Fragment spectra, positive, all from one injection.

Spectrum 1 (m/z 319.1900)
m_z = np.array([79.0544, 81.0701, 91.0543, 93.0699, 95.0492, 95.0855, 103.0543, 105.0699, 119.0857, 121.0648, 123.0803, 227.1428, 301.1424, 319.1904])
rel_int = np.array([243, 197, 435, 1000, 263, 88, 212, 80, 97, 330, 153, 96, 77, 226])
ion = ["C6H7+", "C6H9+", "C7H7+", "C7H9+", "C6H7O+", "C7H11+", "C8H7+", "C8H9+", "C9H11+", "C8H9O+ loss of C11H18O3", "C8H11O+ loss of C11H16O3", "C16H19O+ loss of C3H8O3", "", "C19H27O4+ precursor"]
-> Composition C19H27O4+; not identified further. (p = 1.00). tR 7.4 min.

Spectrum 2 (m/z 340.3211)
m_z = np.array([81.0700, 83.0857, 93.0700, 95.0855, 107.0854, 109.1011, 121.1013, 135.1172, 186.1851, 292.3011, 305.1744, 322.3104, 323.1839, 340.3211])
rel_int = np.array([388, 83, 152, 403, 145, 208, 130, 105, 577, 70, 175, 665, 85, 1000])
ion = ["C6H9+", "C6H11+", "C7H9+", "C7H11+", "C8H11+", "C8H13+", "C9H13+", "C10H15+", "C11H24NO+ loss of C10H18O", "C20H38N+ loss of CH4O2", "", "C21H40NO+ loss of H2O", "", "C21H42NO2+ precursor"]
-> Tentative composition C21H42NO2+. (p = 0.79). tR 7.5 min.

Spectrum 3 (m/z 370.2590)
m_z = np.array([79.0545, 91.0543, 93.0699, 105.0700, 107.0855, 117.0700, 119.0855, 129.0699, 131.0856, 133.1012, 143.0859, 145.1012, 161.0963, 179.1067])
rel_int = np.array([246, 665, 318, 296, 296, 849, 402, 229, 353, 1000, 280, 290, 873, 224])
ion = ["C6H7+", "C7H7+", "C7H9+", "C8H9+", "C8H11+", "C9H9+", "C9H11+", "C10H9+", "C10H11+", "", "C11H11+", "", "C11H13O+", "C11H15O2+ loss of C9H21NO3"]
-> Composition C20H36NO5+; not identified further. (p = 1.00). tR 7.6 min.

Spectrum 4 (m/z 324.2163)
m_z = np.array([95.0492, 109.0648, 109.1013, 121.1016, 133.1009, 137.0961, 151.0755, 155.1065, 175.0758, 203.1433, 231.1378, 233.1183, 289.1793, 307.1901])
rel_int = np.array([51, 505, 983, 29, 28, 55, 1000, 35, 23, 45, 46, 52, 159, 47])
ion = ["C6H7O+", "C7H9O+", "C8H13+", "", "", "C9H13O+ loss of C9H17NO3", "C9H11O2+ loss of C9H19NO2", "", "", "C14H19O+ loss of C4H11NO3", "C15H19O2+ loss of C3H11NO2", "", "C18H25O3+ loss of H2O + NH3", "C18H27O4+ loss of NH3"]
-> Composition C18H30NO4+; not identified further. (p = 1.00). tR 7.8 min.

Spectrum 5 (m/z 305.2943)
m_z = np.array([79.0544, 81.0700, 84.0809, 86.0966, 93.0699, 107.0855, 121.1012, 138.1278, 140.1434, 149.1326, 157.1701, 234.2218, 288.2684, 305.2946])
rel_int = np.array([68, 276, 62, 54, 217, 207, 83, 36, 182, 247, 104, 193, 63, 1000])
ion = ["C6H7+", "C6H9+", "C5H10N+", "C5H12N+", "C7H9+", "C8H11+ loss of C12H26N2", "C9H13+ loss of C11H24N2", "C9H16N+ loss of C11H21N", "C9H18N+ loss of C11H19N", "C11H17+ loss of C9H20N2", "C9H21N2+ loss of C11H16", "C16H28N+ loss of C4H9N", "C20H34N+ loss of NH3", "C20H37N2+ precursor"]
-> Level 4: C20H36N2 | [M+H]+. tR 8.3 min.

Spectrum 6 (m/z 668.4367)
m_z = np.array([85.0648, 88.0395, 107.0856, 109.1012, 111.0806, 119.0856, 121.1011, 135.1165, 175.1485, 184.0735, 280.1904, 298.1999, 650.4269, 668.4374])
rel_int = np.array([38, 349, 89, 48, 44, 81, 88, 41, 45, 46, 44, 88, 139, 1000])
ion = ["C5H9O+", "C3H6NO2+", "C8H11+", "C8H13+", "C7H11O+", "C9H11+", "C9H13+", "C10H15+", "C13H19+", "C9H12O4+•", "C16H26NO3+", "", "C36H60NO9+ loss of H2O", "C36H62NO10+ precursor"]
-> Composition C36H62NO10+; not identified further. (p = 0.99). tR 8.3 min.

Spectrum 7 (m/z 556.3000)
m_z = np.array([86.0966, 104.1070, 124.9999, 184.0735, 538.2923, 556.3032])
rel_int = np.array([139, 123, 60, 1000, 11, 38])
ion = ["C5H12N+", "C5H14NO+", "C2H6O4P+", "C5H15NO4P+", "", "C28H47NO8P+ precursor"]
-> Composition C28H47NO8P+; not identified further. Class: Glycerophospholipids. (p = 0.99). tR 8.4 min.

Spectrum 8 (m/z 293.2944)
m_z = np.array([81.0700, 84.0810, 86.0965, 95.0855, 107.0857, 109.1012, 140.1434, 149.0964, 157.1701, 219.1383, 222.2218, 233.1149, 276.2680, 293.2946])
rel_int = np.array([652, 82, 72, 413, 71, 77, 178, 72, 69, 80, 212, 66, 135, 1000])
ion = ["C6H9+", "C5H10N+", "C5H12N+", "C7H11+ loss of C12H26N2", "C8H11+ loss of C11H26N2", "C8H13+ loss of C11H24N2", "C9H18N+ loss of C10H19N", "", "C9H21N2+ loss of C10H16", "", "C15H28N+ loss of C4H9N", "", "C19H34N+ loss of NH3", "C19H37N2+ precursor"]
-> C19H37N2+; most likely C19H36N2 as [M+H]+. No structure assigned. (p = 0.86). tR 8.5 min.

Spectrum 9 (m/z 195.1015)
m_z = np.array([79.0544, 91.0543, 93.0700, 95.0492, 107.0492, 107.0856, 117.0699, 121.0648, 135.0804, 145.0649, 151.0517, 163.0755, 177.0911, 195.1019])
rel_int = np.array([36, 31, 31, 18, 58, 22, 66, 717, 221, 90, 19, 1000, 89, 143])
ion = ["", "", "", "", "C7H7O+ loss of C4H8O2", "", "C9H9+ loss of C2H6O3", "C8H9O+ loss of C3H6O2", "C9H11O+ loss of C2H4O2", "C10H9O+ loss of CH6O2", "", "C10H11O2+ loss of CH4O", "C11H13O2+ loss of H2O", "C11H15O3+ precursor"]
-> Composition C11H15O3+; not identified further. (p = 1.00). tR 8.6 min.

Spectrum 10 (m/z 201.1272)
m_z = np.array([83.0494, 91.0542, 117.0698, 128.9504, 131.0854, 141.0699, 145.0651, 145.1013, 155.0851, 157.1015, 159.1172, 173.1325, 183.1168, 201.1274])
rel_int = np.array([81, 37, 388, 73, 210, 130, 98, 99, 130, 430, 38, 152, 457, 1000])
ion = ["C5H7O+ loss of C9H10", "C7H7+ loss of C7H10O", "C9H9+ loss of C5H8O", "", "C10H11+ loss of C4H6O", "C11H9+ loss of C3H8O", "C10H9O+ loss of C4H8", "", "C12H11+ loss of C2H6O", "C12H13+ loss of C2H4O", "C12H15+ loss of C2H2O", "C13H17+ loss of CO", "C14H15+ loss of H2O", "C14H17O+ precursor"]
-> Composition C14H17O+; not identified further. (p = 1.00). tR 8.6 min.

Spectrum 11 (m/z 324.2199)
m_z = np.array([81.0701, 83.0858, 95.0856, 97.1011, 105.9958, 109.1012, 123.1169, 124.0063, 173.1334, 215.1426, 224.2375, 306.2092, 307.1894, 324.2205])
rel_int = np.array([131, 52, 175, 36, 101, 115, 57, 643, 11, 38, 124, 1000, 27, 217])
ion = ["C6H9+", "C6H11+", "C7H11+", "", "C2H4NO2S+", "C8H13+", "C9H15+", "C2H6NO3S+", "", "", "C15H30N+ loss of H4O4S", "C15H32NO3S+ loss of H2O", "", "C15H34NO4S+ precursor"]
-> C15H34NO4S+; most likely C15H33NO4S as [M+H]+. No structure assigned. Class: Organic sulfonic acids and derivatives. (p = 0.97). tR 8.9 min.
Possible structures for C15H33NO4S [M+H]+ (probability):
0.13 CCCCCCCCCCCCC(O)C(N)CS(=O)(=O)O (in silico)
0.03 CC(C)CCCCCCCCCC(O)C(N)CS(=O)(=O)O (in silico)
0.84 none of these

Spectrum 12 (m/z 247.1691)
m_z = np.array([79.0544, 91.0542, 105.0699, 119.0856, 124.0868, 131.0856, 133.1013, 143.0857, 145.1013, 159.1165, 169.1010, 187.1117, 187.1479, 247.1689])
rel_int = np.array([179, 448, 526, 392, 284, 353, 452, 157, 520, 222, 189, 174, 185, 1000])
ion = ["C6H7+ loss of C10H16O2", "C7H7+ loss of C9H16O2", "C8H9+ loss of C8H14O2", "C9H11+ loss of C7H12O2", "", "C10H11+ loss of C6H12O2", "", "C11H11+ loss of C5H12O2", "", "C12H15+ loss of C4H8O2", "C13H13+ loss of C3H10O2", "C13H15O+ loss of C3H8O", "C14H19+ loss of C2H4O2", "C16H23O2+ precursor"]
-> Composition C16H23O2+; not identified further. (p = 1.00). tR 9.1 min.

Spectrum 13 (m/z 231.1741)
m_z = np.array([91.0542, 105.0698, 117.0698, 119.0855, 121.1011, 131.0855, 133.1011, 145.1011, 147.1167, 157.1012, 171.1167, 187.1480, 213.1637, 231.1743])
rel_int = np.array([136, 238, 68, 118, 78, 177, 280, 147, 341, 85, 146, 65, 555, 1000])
ion = ["C7H7+ loss of C9H16O", "C8H9+ loss of C8H14O", "C9H9+ loss of C7H14O", "C9H11+ loss of C7H12O", "C9H13+ loss of C7H10O", "C10H11+ loss of C6H12O", "", "", "C11H15+ loss of C5H8O", "C12H13+ loss of C4H10O", "C13H15+ loss of C3H8O", "C14H19+ loss of C2H4O", "C16H21+ loss of H2O", "C16H23O+ precursor"]
-> Level 3: related to the [M+H-2H2O]+ ion of 5-hydroxyculmorin, CC1(C)C(O)CCC2(C)C3C(O)CC2(C)C(O)C31, with +C (+12.0000 Da). That gives C16H23O+. Treat the relationship as a lead only. tR 9.1 min.

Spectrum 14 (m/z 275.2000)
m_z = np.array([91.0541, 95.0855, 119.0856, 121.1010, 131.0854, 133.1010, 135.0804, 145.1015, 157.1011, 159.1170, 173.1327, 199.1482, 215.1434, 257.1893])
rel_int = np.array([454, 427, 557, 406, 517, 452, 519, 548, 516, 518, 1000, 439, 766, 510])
ion = ["C7H7+ loss of C11H20O2", "C7H11+ loss of C11H16O2", "C9H11+ loss of C9H16O2", "C9H13+ loss of C9H14O2", "C10H11+ loss of C8H16O2", "", "C9H11O+ loss of C9H16O", "", "C12H13+ loss of C6H14O2", "C12H15+ loss of C6H12O2", "C13H17+ loss of C5H10O2", "C15H19+ loss of C3H8O2", "C15H19O+ loss of C3H8O", "C18H25O+ loss of H2O"]
-> Composition C18H27O2+; not identified further. Class: Prenol lipids. (p = 1.00). tR 9.3 min.

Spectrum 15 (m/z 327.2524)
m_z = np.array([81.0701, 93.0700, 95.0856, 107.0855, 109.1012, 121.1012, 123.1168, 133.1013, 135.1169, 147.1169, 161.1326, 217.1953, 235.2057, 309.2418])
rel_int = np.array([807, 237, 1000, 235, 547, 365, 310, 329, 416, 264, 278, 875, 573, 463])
ion = ["C6H9+", "C7H9+", "C7H11+", "C8H11+", "C8H13+", "C9H13+", "C9H15+", "", "C10H15+ loss of C9H20O4", "C11H15+ loss of C8H20O4", "C12H17+ loss of C7H18O4", "C16H25+ loss of C3H10O4", "C16H27O+ loss of C3H8O3", "C19H33O3+ loss of H2O"]
-> Composition C19H35O4+; not identified further. (p = 1.00). tR 9.3 min.

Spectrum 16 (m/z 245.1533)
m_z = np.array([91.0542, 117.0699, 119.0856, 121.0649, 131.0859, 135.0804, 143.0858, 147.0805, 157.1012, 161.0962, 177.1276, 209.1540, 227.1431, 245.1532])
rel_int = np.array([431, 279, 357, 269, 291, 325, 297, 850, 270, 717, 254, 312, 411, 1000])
ion = ["C7H7+ loss of C9H14O2", "C9H9+ loss of C7H12O2", "C9H11+ loss of C7H10O2", "C8H9O+ loss of C8H12O", "C10H11+ loss of C6H10O2", "C9H11O+ loss of C7H10O", "C11H11+ loss of C5H10O2", "C10H11O+ loss of C6H10O", "C12H13+ loss of C4H8O2", "C11H13O+ loss of C5H8O", "C12H17O+ loss of C4H4O", "", "C16H19O+ loss of H2O", "C16H21O2+ precursor"]
-> Composition C16H21O2+; not identified further. (p = 1.00). tR 9.3 min.

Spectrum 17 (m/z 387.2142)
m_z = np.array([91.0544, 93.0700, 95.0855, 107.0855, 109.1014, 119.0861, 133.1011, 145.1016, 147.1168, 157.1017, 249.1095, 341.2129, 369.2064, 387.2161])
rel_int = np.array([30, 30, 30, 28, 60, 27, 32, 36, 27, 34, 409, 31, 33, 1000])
ion = ["C7H7+", "C7H9+", "C7H11+", "C8H11+", "C8H13+", "C9H11+", "", "", "C11H15+", "C12H13+", "C12H18NaO4+ loss of C9H14O", "", "", "C21H32NaO5+ precursor"]
-> C21H32NaO5+; most likely C21H32O5 as [M+Na]+. No structure assigned. (p = 0.92). tR 9.6 min.

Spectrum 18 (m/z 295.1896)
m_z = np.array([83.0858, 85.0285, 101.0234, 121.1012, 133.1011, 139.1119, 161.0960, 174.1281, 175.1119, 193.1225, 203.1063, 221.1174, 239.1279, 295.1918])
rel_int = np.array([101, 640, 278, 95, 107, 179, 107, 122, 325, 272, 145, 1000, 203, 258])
ion = ["C6H11+", "C4H5O2+", "C4H5O3+ loss of C13H22O", "C9H13+ loss of C8H14O4", "", "C9H15O+ loss of C8H12O3", "C11H13O+ loss of C6H14O3", "", "C12H15O+ loss of C5H12O3", "C12H17O2+ loss of C5H10O2", "", "C13H17O3+ loss of C4H10O", "C13H19O4+ loss of C4H8", "C17H27O4+ precursor"]
-> C17H27O4+; most likely C17H26O4 as [M+H]+. No structure assigned. (p = 0.86). tR 9.6 min.

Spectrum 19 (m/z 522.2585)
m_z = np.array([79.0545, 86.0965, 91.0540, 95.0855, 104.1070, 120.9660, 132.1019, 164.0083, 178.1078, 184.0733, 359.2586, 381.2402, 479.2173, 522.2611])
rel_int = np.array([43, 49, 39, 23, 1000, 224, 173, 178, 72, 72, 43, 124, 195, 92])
ion = ["C6H7+", "C5H12N+", "", "", "C5H14NO+", "", "C6H14NO2+", "C2H8NNaO4P+", "C7H16NO4+", "", "C23H35O3+ loss of C2H7NNaO4P", "", "C23H37NaO7P+ loss of C2H5N", "C25H42NNaO7P+ precursor"]
-> Composition C25H42NNaO7P+; not identified further. Class: Glycerophospholipids. (p = 0.96). tR 9.7 min.

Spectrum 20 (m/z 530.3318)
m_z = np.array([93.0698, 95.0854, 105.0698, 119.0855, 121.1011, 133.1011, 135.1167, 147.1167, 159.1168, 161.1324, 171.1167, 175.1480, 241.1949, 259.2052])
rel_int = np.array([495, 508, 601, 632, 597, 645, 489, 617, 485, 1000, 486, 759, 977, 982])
ion = ["C7H9+", "C7H11+", "C8H9+", "C9H11+", "C9H13+", "", "C10H15+", "C11H15+", "C12H15+", "C12H17+", "C13H15+", "C13H19+", "C18H25+", "C18H27O+"]
-> C27H48NO9+; most likely C27H44O9 as [M+NH4]+. No structure assigned. (p = 0.97). tR 9.8 min.

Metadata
Source given for the study: environmental samples
Acquired on: Q Exactive
Method: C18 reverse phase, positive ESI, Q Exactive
Material: seawater dissolved organic matter
Extract: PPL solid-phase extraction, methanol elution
Latitude and longitude as deposited: 34.85 N, 121.58 W
Data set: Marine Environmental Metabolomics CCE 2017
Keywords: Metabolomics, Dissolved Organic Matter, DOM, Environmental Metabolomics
